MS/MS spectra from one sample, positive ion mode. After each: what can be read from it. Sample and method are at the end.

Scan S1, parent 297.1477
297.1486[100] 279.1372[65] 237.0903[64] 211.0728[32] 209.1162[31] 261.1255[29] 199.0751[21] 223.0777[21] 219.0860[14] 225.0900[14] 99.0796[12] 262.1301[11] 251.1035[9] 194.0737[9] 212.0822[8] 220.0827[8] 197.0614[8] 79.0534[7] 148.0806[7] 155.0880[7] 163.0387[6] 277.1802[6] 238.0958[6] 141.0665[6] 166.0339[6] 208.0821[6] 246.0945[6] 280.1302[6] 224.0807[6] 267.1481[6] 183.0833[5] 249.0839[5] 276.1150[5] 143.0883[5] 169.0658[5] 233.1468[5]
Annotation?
Ion formula C19H21O3+; adduct and structure open. (p = 0.93). Retention 220 s.
Fragment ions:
  m/z 297.1486 precursor
  m/z 279.1372 C19H19O2+ (H2O lost)
  m/z 261.1255 C19H17O+ (2 H2O lost)
  m/z 237.0903 C16H13O2+ (C3H8O lost)
  m/z 225.0900 C15H13O2+ (C4H8O lost)
  m/z 212.0822 C14H12O2+•
  m/z 209.1162 C12H17O3+ (C7H4 lost)
  m/z 199.0751 C13H11O2+ (C6H10O lost)
  m/z 163.0387 C9H7O3+
  m/z 99.0796 C6H11O+
  m/z 79.0534 C6H7+

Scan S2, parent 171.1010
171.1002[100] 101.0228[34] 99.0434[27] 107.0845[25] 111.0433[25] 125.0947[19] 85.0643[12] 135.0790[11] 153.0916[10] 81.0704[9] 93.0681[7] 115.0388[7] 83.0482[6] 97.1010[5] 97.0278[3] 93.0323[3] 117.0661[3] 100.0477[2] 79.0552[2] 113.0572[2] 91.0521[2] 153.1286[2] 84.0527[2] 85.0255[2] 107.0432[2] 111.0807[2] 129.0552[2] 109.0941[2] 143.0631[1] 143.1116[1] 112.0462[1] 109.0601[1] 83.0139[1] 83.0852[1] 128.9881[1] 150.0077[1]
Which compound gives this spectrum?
Ion formula C9H15O3+; adduct and structure open. (p = 1.00). Retention 231 s.
Fragment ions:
  m/z 171.1002 precursor
  m/z 135.0790 C9H11O+ (2 H2O lost)
  m/z 125.0947 C8H13O+ (CH2O2 lost)
  m/z 115.0388 C5H7O3+ (C4H8 lost)
  m/z 111.0807 C7H11O+ (C2H4O2 lost)
  m/z 111.0433 C6H7O2+ (C3H8O lost)
  m/z 107.0845 C8H11+ (CH2O2 + H2O lost)
  m/z 101.0228 C4H5O3+ (C5H10 lost)
  m/z 99.0434 C5H7O2+ (C4H8O lost)
  m/z 97.1010 C7H13+ (C2H2O3 lost)
  m/z 97.0278 C5H5O2+ (C4H10O lost)
  m/z 93.0323 C6H5O+ (C3H10O2 lost)
  m/z 85.0643 C5H9O+ (C4H6O2 lost)
  m/z 83.0482 C5H7O+ (C4H8O2 lost)
  m/z 81.0704 C6H9+ (C3H6O3 lost)

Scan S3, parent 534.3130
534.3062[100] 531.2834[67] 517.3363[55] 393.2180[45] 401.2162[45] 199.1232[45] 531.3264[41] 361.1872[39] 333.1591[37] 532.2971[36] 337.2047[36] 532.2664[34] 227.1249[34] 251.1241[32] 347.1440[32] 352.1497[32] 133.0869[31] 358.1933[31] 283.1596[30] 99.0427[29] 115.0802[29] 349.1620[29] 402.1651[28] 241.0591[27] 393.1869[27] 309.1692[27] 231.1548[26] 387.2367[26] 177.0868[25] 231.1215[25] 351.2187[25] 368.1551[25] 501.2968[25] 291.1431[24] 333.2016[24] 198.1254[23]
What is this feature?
Not annotated. Retention 256 s.

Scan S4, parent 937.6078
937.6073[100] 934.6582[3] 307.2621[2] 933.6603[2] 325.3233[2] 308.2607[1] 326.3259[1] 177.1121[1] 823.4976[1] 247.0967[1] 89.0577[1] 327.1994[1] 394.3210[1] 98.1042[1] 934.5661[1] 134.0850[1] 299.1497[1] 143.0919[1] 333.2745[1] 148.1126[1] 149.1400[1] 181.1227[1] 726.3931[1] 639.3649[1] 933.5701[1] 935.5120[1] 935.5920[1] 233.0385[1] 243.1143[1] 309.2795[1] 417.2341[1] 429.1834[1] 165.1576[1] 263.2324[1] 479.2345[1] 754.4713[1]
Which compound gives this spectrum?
No annotation. Retention 355 s.

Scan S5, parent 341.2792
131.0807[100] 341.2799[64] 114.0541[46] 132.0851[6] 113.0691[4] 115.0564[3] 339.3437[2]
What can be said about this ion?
Likely formula C19H36N2O3 ([M+H]+, ion C19H37N2O3+). (p = 0.93). Retention 362 s.
Ranked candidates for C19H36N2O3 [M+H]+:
  CCCCCCCCCCCCCC(=O)NCCN1CCOC1=O (in silico), p=0.16
  something else, p=0.84
Fragment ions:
  m/z 341.2799 precursor
  m/z 131.0807 C5H11N2O2+
  m/z 114.0541 C5H8NO2+
